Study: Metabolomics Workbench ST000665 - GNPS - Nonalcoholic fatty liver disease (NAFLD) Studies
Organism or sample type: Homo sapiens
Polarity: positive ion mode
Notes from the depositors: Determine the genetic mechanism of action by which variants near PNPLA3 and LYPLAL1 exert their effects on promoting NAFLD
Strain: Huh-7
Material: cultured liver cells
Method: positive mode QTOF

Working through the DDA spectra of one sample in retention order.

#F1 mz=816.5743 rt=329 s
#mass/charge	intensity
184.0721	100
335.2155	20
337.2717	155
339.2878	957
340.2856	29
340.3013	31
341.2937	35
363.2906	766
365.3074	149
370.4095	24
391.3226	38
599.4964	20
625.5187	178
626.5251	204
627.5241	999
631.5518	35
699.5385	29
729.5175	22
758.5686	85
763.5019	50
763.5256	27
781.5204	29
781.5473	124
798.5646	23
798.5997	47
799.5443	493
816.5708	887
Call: Ion formula C44H83NO10P+; adduct and structure open. Likely class: Glycerophospholipids.
Annotated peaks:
  363.2906 = C23H39O3+
  365.3074 = C23H41O3+
  626.5251 = C37H73NO4P+
  758.5686 = C42H81NO8P+
  816.5708 = C44H83NO10P+ (precursor)

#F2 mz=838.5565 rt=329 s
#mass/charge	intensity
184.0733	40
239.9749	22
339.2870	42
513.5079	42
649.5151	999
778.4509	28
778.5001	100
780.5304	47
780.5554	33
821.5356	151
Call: Lipid: PG 40:7 (C46H77O10P, [M+NH4]+).
Annotated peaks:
  513.5079 = C36H65O+
  778.5001 = C43H73NO9P+
  821.5356 = C46H78O10P+

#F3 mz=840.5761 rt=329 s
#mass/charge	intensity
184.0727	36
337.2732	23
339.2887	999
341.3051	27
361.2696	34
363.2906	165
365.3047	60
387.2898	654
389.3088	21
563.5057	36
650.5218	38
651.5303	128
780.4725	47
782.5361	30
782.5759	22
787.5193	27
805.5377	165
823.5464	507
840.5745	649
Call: Ion C46H83NO10P+, likely [M+NH4]+ of C46H79O10P; structure open. Likely class: Glycerophospholipids.
Annotated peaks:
  339.2887 = C21H39O3+
  363.2906 = C23H39O3+
  365.3047 = C23H41O3+
  387.2898 = C25H39O3+
  805.5377 = C46H78O9P+
  823.5464 = C46H80O10P+
  840.5745 = C46H83NO10P+ (precursor)

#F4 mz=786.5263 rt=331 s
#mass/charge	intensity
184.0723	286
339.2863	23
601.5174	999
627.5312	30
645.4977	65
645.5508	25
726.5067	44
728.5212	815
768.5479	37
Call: PS 36:3, C42H76NO10P, [M+H]+; phosphatidylserine by its class-specific fragments.
Annotated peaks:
  601.5174 = C39H69O4+
  726.5067 = C40H73NO8P+
  728.5212 = C40H75NO8P+

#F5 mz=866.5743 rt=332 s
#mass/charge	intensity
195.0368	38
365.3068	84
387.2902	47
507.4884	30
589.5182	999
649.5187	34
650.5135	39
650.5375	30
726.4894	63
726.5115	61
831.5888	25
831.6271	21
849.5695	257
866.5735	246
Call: The ion is best explained as C44H85NO13P+.
Annotated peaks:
  365.3068 = C23H41O3+
  387.2902 = C25H39O3+
  589.5182 = C38H69O4+
  726.4894 = C36H73NO11P+
  849.5695 = C44H84NO12P+•
  866.5735 = C44H85NO13P+ (precursor)

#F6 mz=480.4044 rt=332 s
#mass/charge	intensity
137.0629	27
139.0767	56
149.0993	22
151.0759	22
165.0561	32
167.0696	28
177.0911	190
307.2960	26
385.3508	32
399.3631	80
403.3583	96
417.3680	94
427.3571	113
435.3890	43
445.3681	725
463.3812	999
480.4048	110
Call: Ion formula C29H54NO4+; adduct and structure open.
Annotated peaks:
  139.0767 = C8H11O2+
  177.0911 = C11H13O2+
  399.3631 = C28H47O+
  403.3583 = C27H47O2+
  427.3571 = C29H47O2+
  445.3681 = C29H49O3+
  463.3812 = C29H51O4+
  480.4048 = C29H54NO4+ (precursor)

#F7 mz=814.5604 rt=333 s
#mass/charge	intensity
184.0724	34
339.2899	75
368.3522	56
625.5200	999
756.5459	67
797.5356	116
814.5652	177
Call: phosphatidylglycerol (or its isomer BMP); PG 38:5; C44H77O10P; [M+NH4]+.
Annotated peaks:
  339.2899 = C21H39O3+
  368.3522 = C23H46NO2+
  797.5356 = C44H78O10P+
  814.5652 = C44H81NO10P+ (precursor)

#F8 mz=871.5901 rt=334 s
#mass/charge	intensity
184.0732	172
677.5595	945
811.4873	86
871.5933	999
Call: Unknown.

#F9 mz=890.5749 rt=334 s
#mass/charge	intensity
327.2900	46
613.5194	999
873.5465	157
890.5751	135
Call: Ion C46H85NO13P+, likely [M+NH4]+ of C46H81O13P; structure open. Likely class: Glycerophospholipids.
Annotated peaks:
  327.2900 = C20H39O3+
  613.5194 = C40H69O4+
  873.5465 = C46H82O13P+
  890.5751 = C46H85NO13P+ (precursor)

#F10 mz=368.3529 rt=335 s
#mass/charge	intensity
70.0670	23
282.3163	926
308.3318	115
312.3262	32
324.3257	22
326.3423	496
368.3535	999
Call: Ion formula C23H46NO2+; adduct and structure open.
Annotated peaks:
  282.3163 = C19H40N+
  308.3318 = C21H42N+
  326.3423 = C21H44NO+
  368.3535 = C23H46NO2+ (precursor)

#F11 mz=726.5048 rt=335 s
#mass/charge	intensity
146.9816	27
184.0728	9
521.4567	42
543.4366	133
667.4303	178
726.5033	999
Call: [M+Na]+ of PC 30:1, C38H74NO8P.
Annotated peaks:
  146.9816 = C2H5NaO4P+
  667.4303 = C35H65NaO8P+
  726.5033 = C38H74NNaO8P+ (precursor)

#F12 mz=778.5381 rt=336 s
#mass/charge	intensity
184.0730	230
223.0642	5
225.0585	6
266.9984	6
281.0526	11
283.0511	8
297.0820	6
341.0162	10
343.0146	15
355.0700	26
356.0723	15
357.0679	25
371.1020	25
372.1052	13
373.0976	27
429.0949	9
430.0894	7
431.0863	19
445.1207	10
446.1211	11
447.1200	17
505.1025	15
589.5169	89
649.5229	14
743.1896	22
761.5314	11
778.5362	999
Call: Level 3: PC 36:6 | C44H76NO8P | [M+H]+.
Annotated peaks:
  184.0730 = C5H15NO4P+
  778.5362 = C44H77NO8P+ (precursor)

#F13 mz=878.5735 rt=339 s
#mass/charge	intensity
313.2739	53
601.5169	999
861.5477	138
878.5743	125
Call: Ion C45H85NO13P+, likely [M+NH4]+ of C45H81O13P; structure open. Likely class: Glycerophospholipids.
Annotated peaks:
  313.2739 = C19H37O3+
  861.5477 = C45H82O13P+
  878.5743 = C45H85NO13P+ (precursor)

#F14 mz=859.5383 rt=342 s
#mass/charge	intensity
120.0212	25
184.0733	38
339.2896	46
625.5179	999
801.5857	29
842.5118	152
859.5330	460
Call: No annotation.

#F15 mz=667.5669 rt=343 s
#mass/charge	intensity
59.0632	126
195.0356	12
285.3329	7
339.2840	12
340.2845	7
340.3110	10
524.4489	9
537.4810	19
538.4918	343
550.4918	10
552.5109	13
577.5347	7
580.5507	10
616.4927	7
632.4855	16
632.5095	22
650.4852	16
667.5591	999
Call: No annotation.

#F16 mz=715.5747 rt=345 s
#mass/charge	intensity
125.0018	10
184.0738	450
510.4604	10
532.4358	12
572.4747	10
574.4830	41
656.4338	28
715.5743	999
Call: Lipid: SM 35:2;O2 (C40H79N2O6P, [M+H]+).
Annotated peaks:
  184.0738 = C5H15NO4P+
  715.5743 = C40H80N2O6P+ (precursor)

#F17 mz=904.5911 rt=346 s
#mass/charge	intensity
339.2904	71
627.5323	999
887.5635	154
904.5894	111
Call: Fragments are those of a phosphatidylinositol. Mass fits PI 38:4, C47H83O13P, as [M+NH4]+.
Annotated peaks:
  339.2904 = C21H39O3+
  887.5635 = C47H84O13P+
  904.5894 = C47H87NO13P+ (precursor)

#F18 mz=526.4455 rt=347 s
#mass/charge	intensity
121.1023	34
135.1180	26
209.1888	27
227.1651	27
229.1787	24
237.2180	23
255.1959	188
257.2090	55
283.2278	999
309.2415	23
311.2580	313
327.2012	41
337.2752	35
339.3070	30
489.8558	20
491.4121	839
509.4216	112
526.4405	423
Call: Head-group and chain ions give diacylglycerol: DG 14:1_14:1, C31H56O5, [M+NH4]+.
Annotated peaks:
  255.1959 = C15H27O3+
  283.2278 = C17H31O3+
  311.2580 = C19H35O3+
  491.4121 = C31H55O4+
  509.4216 = C31H57O5+
